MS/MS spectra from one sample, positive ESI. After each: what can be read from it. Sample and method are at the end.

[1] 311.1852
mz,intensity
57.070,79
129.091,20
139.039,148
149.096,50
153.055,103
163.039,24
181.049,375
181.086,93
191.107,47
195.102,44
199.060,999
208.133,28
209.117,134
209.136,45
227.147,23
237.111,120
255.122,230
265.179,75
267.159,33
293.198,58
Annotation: Composition C17H27O5+; not identified further. Confidence 0.97. It comes off at 13.8 min.
Annotated peaks: 57.070 = C4H9+ | 139.039 = C7H7O3+ | 149.096 = C10H13O+ | 153.055 = C8H9O3+ | 181.049 = C9H9O4+ | 181.086 = C10H13O3+ | 191.107 = C12H15O2+ | 195.102 = C11H15O3+ | 199.060 = C9H11O5+ | 209.117 = C12H17O3+ | 237.111 = C13H17O4+ (loss of C4H10O) | 255.122 = C13H19O5+ (loss of C4H8) | 265.179 = C16H25O3+ (loss of CH2O2)

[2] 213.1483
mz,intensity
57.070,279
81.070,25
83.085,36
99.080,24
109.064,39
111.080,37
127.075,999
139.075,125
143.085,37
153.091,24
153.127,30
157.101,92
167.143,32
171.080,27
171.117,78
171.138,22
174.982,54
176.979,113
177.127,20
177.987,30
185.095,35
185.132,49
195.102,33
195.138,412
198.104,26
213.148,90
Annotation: Composition C12H21O3+; not identified further. Confidence 1.00. It comes off at 13.8 min.
Annotated peaks: 57.070 = C4H9+ | 127.075 = C7H11O2+ (loss of C5H10O) | 139.075 = C8H11O2+ (loss of C4H10O) | 195.138 = C12H19O2+ (loss of H2O) | 213.148 = C12H21O3+ (precursor)

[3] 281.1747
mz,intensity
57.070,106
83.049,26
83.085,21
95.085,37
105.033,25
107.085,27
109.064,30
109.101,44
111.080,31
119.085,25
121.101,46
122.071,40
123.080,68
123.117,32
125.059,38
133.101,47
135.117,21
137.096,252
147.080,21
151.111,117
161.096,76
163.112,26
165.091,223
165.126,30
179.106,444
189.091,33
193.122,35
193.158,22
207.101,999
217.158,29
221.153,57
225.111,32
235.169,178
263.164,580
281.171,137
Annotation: Composition C16H25O4+; not identified further. Confidence 0.99. It comes off at 13.6 min.
Annotated peaks: 57.070 = C4H9+ | 109.101 = C8H13+ | 121.101 = C9H13+ | 123.080 = C8H11O+ | 133.101 = C10H13+ | 137.096 = C9H13O+ | 151.111 = C10H15O+ | 161.096 = C11H13O+ | 165.091 = C10H13O2+ | 179.106 = C11H15O2+ | 207.101 = C12H15O3+ (loss of C4H10O) | 221.153 = C14H21O2+ (loss of C2H4O2) | 235.169 = C15H23O2+ (loss of CH2O2) | 263.164 = C16H23O3+ (loss of H2O) | 281.171 = C16H25O4+ (precursor)

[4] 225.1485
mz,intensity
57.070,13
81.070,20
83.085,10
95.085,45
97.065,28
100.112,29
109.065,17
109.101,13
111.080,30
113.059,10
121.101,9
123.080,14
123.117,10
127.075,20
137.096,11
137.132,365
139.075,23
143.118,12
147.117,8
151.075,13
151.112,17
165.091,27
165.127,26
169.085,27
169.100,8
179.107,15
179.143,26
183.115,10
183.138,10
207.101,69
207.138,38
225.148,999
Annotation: Composition C13H21O3+; not identified further. Confidence 1.00. It comes off at 13.8 min.
Annotated peaks: 81.070 = C6H9+ | 95.085 = C7H11+ | 97.065 = C6H9O+ | 109.065 = C7H9O+ | 111.080 = C7H11O+ | 127.075 = C7H11O2+ (loss of C6H10O) | 137.132 = C10H17+ (loss of C3H4O3) | 139.075 = C8H11O2+ (loss of C5H10O) | 151.112 = C10H15O+ (loss of C3H6O2) | 165.091 = C10H13O2+ (loss of C3H8O) | 165.127 = C11H17O+ (loss of C2H4O2) | 169.085 = C9H13O3+ (loss of C4H8) | 179.107 = C11H15O2+ (loss of C2H6O) | 179.143 = C12H19O+ (loss of CH2O2) | 207.138 = C13H19O2+ (loss of H2O) | 225.148 = C13H21O3+ (precursor)

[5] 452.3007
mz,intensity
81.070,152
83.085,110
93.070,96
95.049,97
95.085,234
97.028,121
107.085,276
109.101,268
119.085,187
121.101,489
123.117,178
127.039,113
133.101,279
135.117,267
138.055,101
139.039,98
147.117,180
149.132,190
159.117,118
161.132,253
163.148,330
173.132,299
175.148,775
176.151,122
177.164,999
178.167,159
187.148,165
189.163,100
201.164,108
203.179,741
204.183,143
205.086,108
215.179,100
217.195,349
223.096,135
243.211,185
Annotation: Composition C25H42NO6+; not identified further. Confidence 1.00. It comes off at 13.9 min.
Annotated peaks: 81.070 = C6H9+ | 83.085 = C6H11+ | 93.070 = C7H9+ | 95.049 = C6H7O+ | 95.085 = C7H11+ | 97.028 = C5H5O2+ | 107.085 = C8H11+ | 109.101 = C8H13+ | 119.085 = C9H11+ | 121.101 = C9H13+ | 123.117 = C9H15+ | 127.039 = C6H7O3+ | 133.101 = C10H13+ | 135.117 = C10H15+ | 139.039 = C7H7O3+ | 147.117 = C11H15+ | 149.132 = C11H17+ | 159.117 = C12H15+ | 161.132 = C12H17+ | 163.148 = C12H19+ | 173.132 = C13H17+ | 175.148 = C13H19+ | 177.164 = C13H21+ | 187.148 = C14H19+ | 189.163 = C14H21+ | 201.164 = C15H21+ | 203.179 = C15H23+ | 205.086 = C12H13O3+ | 215.179 = C16H23+ | 217.195 = C16H25+ | 223.096 = C12H15O4+ | 243.211 = C18H27+

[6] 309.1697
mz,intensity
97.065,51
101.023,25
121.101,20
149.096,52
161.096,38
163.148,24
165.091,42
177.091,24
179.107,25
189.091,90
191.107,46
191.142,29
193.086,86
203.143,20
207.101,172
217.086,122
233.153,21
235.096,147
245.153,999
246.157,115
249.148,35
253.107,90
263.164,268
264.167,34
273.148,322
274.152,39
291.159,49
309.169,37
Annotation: Composition C17H25O5+; not identified further. Confidence 0.99. It comes off at 13.9 min.
Annotated peaks: 97.065 = C6H9O+ | 149.096 = C10H13O+ | 165.091 = C10H13O2+ | 189.091 = C12H13O2+ | 191.107 = C12H15O2+ | 193.086 = C11H13O3+ | 207.101 = C12H15O3+ | 235.096 = C13H15O4+ (loss of C4H10O) | 245.153 = C16H21O2+ (loss of CH2O2 + H2O) | 253.107 = C13H17O5+ (loss of C4H8) | 263.164 = C16H23O3+ (loss of CH2O2) | 273.148 = C17H21O3+ (loss of 2 H2O) | 291.159 = C17H23O4+ (loss of H2O) | 309.169 = C17H25O5+ (precursor)

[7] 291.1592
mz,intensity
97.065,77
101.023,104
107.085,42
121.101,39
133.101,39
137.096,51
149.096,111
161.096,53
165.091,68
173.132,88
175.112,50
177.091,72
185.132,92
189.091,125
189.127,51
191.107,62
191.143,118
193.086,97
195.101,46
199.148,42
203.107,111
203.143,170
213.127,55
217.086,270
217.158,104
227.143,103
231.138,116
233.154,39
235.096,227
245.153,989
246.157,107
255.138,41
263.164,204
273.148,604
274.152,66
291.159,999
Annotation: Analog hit: Terrecyclic Acid | C=C1C(=O)CC2C3CCC(C(=O)O)C12CC3(C)C | [M+H]+ | delta +42.0106 | +C2H2O. That gives C17H22O4 ([M+H]+). Reads as an acetyl group added. The formula is firmer than the structure. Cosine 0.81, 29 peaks. It comes off at 13.9 min.
Annotated peaks: 107.085 = C8H11+ | 121.101 = C9H13+ | 133.101 = C10H13+ | 137.096 = C9H13O+ | 149.096 = C10H13O+ | 161.096 = C11H13O+ | 165.091 = C10H13O2+ | 175.112 = C12H15O+ | 177.091 = C11H13O2+ | 185.132 = C14H17+ | 189.091 = C12H13O2+ | 189.127 = C13H17O+ | 193.086 = C11H13O3+ (loss of C6H10O) | 195.101 = C11H15O3+ (loss of C6H8O) | 203.107 = C13H15O2+ (loss of C4H8O2) | 203.143 = C14H19O+ (loss of C3H4O3) | 213.127 = C15H17O+ (loss of C2H6O3) | 217.086 = C13H13O3+ (loss of C4H10O) | 217.158 = C15H21O+ (loss of C2H2O3) | 227.143 = C16H19O+ (loss of CH2O2 + H2O) | 231.138 = C15H19O2+ (loss of C2H4O2) | 235.096 = C13H15O4+ (loss of C4H8) | 245.153 = C16H21O2+ (loss of CH2O2) | 255.138 = C17H19O2+ (loss of 2 H2O) | 263.164 = C16H23O3+ (loss of CO) | 273.148 = C17H21O3+ (loss of H2O) | 291.159 = C17H23O4+ (precursor)

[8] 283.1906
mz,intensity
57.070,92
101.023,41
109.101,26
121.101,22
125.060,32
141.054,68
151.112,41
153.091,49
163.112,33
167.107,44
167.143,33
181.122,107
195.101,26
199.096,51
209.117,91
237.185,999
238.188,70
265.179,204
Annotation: Likely formula C16H26O4 ([M+H]+, ion C16H27O4+). Confidence 0.99. It comes off at 13.9 min.
Annotated peaks: 57.070 = C4H9+ | 101.023 = C4H5O3+ | 141.054 = C7H9O3+ | 151.112 = C10H15O+ | 153.091 = C9H13O2+ | 167.107 = C10H15O2+ | 181.122 = C11H17O2+ | 199.096 = C10H15O4+ (loss of C6H12) | 209.117 = C12H17O3+ (loss of C4H10O) | 237.185 = C15H25O2+ (loss of CH2O2) | 265.179 = C16H25O3+ (loss of H2O)

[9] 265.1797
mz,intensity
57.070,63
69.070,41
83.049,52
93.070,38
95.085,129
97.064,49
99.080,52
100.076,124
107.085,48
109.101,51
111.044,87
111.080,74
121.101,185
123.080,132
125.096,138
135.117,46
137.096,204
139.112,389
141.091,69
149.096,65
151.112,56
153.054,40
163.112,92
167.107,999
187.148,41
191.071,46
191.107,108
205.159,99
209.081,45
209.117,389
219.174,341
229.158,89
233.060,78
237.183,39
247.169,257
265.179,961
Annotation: Composition C16H25O3+; not identified further. Confidence 1.00. It comes off at 13.7 min.
Annotated peaks: 57.070 = C4H9+ | 69.070 = C5H9+ | 83.049 = C5H7O+ | 95.085 = C7H11+ | 97.064 = C6H9O+ | 99.080 = C6H11O+ | 107.085 = C8H11+ | 109.101 = C8H13+ | 111.044 = C6H7O2+ | 111.080 = C7H11O+ | 121.101 = C9H13+ | 123.080 = C8H11O+ | 125.096 = C8H13O+ | 135.117 = C10H15+ | 137.096 = C9H13O+ | 139.112 = C9H15O+ | 141.091 = C8H13O2+ | 149.096 = C10H13O+ | 151.112 = C10H15O+ | 153.054 = C8H9O3+ | 163.112 = C11H15O+ | 167.107 = C10H15O2+ (loss of C6H10O) | 187.148 = C14H19+ (loss of C2H6O3) | 191.107 = C12H15O2+ (loss of C4H10O) | 205.159 = C14H21O+ (loss of C2H4O2) | 209.117 = C12H17O3+ (loss of C4H8) | 219.174 = C15H23O+ (loss of CH2O2) | 229.158 = C16H21O+ (loss of 2 H2O) | 247.169 = C16H23O2+ (loss of H2O) | 265.179 = C16H25O3+ (precursor)

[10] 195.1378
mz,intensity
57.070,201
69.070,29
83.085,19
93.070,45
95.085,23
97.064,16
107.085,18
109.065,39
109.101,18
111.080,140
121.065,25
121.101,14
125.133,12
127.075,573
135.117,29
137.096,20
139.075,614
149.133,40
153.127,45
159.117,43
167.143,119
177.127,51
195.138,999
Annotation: Composition C12H19O2+; not identified further. Confidence 1.00. It comes off at 13.7 min.
Annotated peaks: 57.070 = C4H9+ | 69.070 = C5H9+ | 93.070 = C7H9+ | 109.065 = C7H9O+ (loss of C5H10O) | 111.080 = C7H11O+ (loss of C5H8O) | 121.065 = C8H9O+ (loss of C4H10O) | 127.075 = C7H11O2+ (loss of C5H8) | 135.117 = C10H15+ (loss of C2H4O2) | 139.075 = C8H11O2+ (loss of C4H8) | 149.133 = C11H17+ (loss of CH2O2) | 153.127 = C10H17O+ (loss of C2H2O) | 159.117 = C12H15+ (loss of 2 H2O) | 167.143 = C11H19O+ (loss of CO) | 177.127 = C12H17O+ (loss of H2O) | 195.138 = C12H19O2+ (precursor)

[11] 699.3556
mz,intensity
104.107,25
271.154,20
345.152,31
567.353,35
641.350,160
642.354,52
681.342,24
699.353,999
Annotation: Likely formula C33H56O14 ([M+Na]+, ion C33H56NaO14+). Confidence 0.91. It comes off at 13.6 min.
Annotated peaks: 271.154 = C14H23O5+ | 345.152 = C14H26NaO8+ | 567.353 = C31H51O9+ | 699.353 = C33H56NaO14+ (precursor)

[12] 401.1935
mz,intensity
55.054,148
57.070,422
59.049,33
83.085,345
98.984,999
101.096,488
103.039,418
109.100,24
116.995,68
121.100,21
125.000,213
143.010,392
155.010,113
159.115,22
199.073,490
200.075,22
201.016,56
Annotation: Likely formula C16H33O9P ([M+H]+, ion C16H34O9P+). Class: Organic phosphoric acids and derivatives. Confidence 0.96. It comes off at 13.7 min.
Annotated peaks: 55.054 = C4H7+ | 57.070 = C4H9+ | 83.085 = C6H11+ | 98.984 = H4O4P+ | 101.096 = C6H13O+ | 103.039 = C4H7O3+ | 125.000 = C2H6O4P+ | 143.010 = C2H8O5P+ | 155.010 = C3H8O5P+ | 199.073 = C6H16O5P+ | 201.016 = C4H10O7P+
Structure candidates for C16H33O9P [M+H]+, most likely first: CCCCOCCOP(=O)(OCCOCCCC)OCCOCC(=O)O (in silico) (19%) | none of these (81%)

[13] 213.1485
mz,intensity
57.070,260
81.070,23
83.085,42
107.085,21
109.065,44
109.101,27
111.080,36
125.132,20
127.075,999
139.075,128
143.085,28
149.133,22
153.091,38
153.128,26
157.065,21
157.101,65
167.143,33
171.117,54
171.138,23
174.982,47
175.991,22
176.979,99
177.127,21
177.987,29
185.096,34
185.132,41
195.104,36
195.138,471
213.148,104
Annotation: Composition C12H21O3+; not identified further. Confidence 1.00. It comes off at 13.8 min.
Annotated peaks: 57.070 = C4H9+ | 83.085 = C6H11+ | 109.065 = C7H9O+ | 127.075 = C7H11O2+ (loss of C5H10O) | 139.075 = C8H11O2+ (loss of C4H10O) | 195.138 = C12H19O2+ (loss of H2O) | 213.148 = C12H21O3+ (precursor)

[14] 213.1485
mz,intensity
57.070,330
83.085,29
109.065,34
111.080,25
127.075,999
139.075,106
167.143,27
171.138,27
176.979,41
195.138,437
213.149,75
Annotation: Composition C12H21O3+; not identified further. Confidence 1.00. It comes off at 13.6 min.
Annotated peaks: 57.070 = C4H9+ | 127.075 = C7H11O2+ (loss of C5H10O) | 139.075 = C8H11O2+ (loss of C4H10O) | 195.138 = C12H19O2+ (loss of H2O) | 213.149 = C12H21O3+ (precursor)

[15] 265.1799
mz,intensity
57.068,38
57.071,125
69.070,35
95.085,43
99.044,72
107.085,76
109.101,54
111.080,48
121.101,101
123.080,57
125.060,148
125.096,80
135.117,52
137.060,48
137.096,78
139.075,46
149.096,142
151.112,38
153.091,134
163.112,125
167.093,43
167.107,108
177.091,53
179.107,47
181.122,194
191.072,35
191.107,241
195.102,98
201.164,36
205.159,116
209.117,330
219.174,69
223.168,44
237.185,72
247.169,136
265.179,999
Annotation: Composition C16H25O3+; not identified further. Confidence 0.99. It comes off at 13.9 min.
Annotated peaks: 57.071 = C4H9+ | 69.070 = C5H9+ | 95.085 = C7H11+ | 99.044 = C5H7O2+ | 107.085 = C8H11+ | 109.101 = C8H13+ | 111.080 = C7H11O+ | 121.101 = C9H13+ | 123.080 = C8H11O+ | 125.060 = C7H9O2+ | 125.096 = C8H13O+ | 135.117 = C10H15+ | 137.060 = C8H9O2+ | 137.096 = C9H13O+ | 139.075 = C8H11O2+ | 149.096 = C10H13O+ | 151.112 = C10H15O+ | 153.091 = C9H13O2+ | 163.112 = C11H15O+ | 167.107 = C10H15O2+ (loss of C6H10O) | 177.091 = C11H13O2+ (loss of C5H12O) | 179.107 = C11H15O2+ (loss of C5H10O) | 181.122 = C11H17O2+ (loss of C5H8O) | 191.107 = C12H15O2+ (loss of C4H10O) | 195.102 = C11H15O3+ (loss of C5H10) | 201.164 = C15H21+ (loss of CH2O2 + H2O) | 205.159 = C14H21O+ (loss of C2H4O2) | 209.117 = C12H17O3+ (loss of C4H8) | 219.174 = C15H23O+ (loss of CH2O2) | 223.168 = C14H23O2+ (loss of C2H2O) | 237.185 = C15H25O2+ (loss of CO) | 247.169 = C16H23O2+ (loss of H2O) | 265.179 = C16H25O3+ (precursor)

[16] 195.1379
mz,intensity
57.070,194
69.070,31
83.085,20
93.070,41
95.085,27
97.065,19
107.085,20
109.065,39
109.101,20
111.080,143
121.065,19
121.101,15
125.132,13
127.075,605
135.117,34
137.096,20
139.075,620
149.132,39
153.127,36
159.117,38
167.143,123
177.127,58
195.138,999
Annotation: Composition C12H19O2+; not identified further. Confidence 1.00. It comes off at 13.7 min.
Annotated peaks: 57.070 = C4H9+ | 69.070 = C5H9+ | 93.070 = C7H9+ | 95.085 = C7H11+ | 109.065 = C7H9O+ (loss of C5H10O) | 111.080 = C7H11O+ (loss of C5H8O) | 127.075 = C7H11O2+ (loss of C5H8) | 135.117 = C10H15+ (loss of C2H4O2) | 139.075 = C8H11O2+ (loss of C4H8) | 149.132 = C11H17+ (loss of CH2O2) | 153.127 = C10H17O+ (loss of C2H2O) | 159.117 = C12H15+ (loss of 2 H2O) | 167.143 = C11H19O+ (loss of CO) | 177.127 = C12H17O+ (loss of H2O) | 195.138 = C12H19O2+ (precursor)

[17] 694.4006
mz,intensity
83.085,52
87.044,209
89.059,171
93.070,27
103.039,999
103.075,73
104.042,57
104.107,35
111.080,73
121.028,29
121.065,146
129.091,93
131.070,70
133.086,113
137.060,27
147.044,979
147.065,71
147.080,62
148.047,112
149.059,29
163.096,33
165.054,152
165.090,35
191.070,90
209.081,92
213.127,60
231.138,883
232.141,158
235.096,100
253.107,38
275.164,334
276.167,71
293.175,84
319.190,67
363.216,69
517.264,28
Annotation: Likely formula C33H56O14 ([M+NH4]+, ion C33H60NO14+). Confidence 0.95. It comes off at 13.6 min.
Annotated peaks: 83.085 = C6H11+ | 87.044 = C4H7O2+ | 89.059 = C4H9O2+ | 103.039 = C4H7O3+ | 103.075 = C5H11O2+ | 111.080 = C7H11O+ | 121.065 = C8H9O+ | 129.091 = C7H13O2+ | 131.070 = C6H11O3+ | 133.086 = C6H13O3+ | 147.044 = C9H7O2+ | 147.065 = C6H11O4+ | 147.080 = C10H11O+ | 165.054 = C9H9O3+ | 191.070 = C11H11O3+ | 209.081 = C11H13O4+ | 213.127 = C15H17O+ | 231.138 = C15H19O2+ | 235.096 = C13H15O4+ | 275.164 = C17H23O3+ | 293.175 = C17H25O4+ | 319.190 = C19H27O4+ | 363.216 = C21H31O5+

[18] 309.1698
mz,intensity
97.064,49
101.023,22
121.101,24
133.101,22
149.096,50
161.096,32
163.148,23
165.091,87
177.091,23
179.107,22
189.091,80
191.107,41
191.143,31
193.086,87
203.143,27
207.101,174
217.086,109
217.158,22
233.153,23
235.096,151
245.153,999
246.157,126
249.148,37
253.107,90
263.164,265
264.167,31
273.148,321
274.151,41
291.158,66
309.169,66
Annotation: Composition C17H25O5+; not identified further. Confidence 0.99. It comes off at 13.9 min.
Annotated peaks: 97.064 = C6H9O+ | 149.096 = C10H13O+ | 165.091 = C10H13O2+ | 189.091 = C12H13O2+ | 191.107 = C12H15O2+ | 193.086 = C11H13O3+ | 207.101 = C12H15O3+ | 235.096 = C13H15O4+ (loss of C4H10O) | 245.153 = C16H21O2+ (loss of CH2O2 + H2O) | 253.107 = C13H17O5+ (loss of C4H8) | 263.164 = C16H23O3+ (loss of CH2O2) | 273.148 = C17H21O3+ (loss of 2 H2O) | 291.158 = C17H23O4+ (loss of H2O) | 309.169 = C17H25O5+ (precursor)

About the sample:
Source: Ostreopsis
Instrument: LTQ Orbitrap Elite
Study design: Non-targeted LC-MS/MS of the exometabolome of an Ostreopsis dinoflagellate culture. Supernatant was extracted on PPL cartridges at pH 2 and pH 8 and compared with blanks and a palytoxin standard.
Preparation in this study: Culture supernatant extracted by solid phase extraction on PPL at pH 2 or pH 8, eluted with methanol; LC-MS/MS on LTQ Orbitrap Elite, HCD 25 fragmentation in some runs.
Material: culture supernatant
Extract: PPL solid phase extraction at pH 8
Title: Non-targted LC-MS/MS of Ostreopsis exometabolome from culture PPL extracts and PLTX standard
Keywords: Ostreopsis, DOM, exometabolome
Accession: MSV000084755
